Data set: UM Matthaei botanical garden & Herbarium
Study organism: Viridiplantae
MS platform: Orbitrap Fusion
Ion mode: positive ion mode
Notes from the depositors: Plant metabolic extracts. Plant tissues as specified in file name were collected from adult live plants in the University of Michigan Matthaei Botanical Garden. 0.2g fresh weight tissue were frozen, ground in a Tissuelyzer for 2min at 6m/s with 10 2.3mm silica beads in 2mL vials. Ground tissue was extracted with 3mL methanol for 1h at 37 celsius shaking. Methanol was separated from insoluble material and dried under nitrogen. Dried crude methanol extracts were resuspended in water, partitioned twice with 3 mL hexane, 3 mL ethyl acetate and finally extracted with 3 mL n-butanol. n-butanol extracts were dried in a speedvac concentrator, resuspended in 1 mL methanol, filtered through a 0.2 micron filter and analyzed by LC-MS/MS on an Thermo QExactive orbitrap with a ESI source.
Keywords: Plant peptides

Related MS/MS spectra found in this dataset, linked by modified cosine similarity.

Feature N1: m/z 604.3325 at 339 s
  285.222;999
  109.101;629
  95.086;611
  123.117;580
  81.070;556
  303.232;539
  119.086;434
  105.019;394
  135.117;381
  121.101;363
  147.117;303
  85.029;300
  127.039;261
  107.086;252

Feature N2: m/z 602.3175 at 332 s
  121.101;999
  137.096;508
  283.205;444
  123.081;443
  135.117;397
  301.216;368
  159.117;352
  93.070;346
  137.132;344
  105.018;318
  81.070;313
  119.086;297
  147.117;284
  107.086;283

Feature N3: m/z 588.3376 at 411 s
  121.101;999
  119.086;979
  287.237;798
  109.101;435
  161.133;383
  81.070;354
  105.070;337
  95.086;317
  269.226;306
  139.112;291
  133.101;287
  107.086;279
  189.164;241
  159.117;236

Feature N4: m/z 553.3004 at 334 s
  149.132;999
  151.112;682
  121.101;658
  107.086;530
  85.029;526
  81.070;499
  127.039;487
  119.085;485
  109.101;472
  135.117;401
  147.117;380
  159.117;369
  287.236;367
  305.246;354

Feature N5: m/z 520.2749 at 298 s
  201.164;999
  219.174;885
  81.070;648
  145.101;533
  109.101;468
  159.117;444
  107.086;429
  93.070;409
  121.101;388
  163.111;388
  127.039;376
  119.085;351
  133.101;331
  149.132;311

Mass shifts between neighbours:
N2 vs N3: delta m/z 13.980, +O -H2
N1 vs N3: delta m/z 15.995, +O
N3 vs N4: delta m/z 35.037, +H5NO
N2 vs N5: delta m/z 82.043, +C5H6O

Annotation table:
N3: C29H46O11, [M+NH4]+: C=C1C(OC2OC(CO)C(O)C(O)C2O)CC2C(C)(C)C(O)CCC2(C)C1CCC(C)=CCOC(=O)CC(=O)O or an isomer (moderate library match).
N2: Ion C29H48NO12+, likely [M+NH4]+ of C29H44O12; structure open. Estimated probability 0.97.
N1: Ion C29H50NO12+, likely [M+NH4]+ of C29H46O12; structure open. Estimated probability 0.97.
N4: Composition C29H45O10+; not identified further.
N5: Ion C24H42NO11+, likely [M+NH4]+ of C24H38O11; structure open.
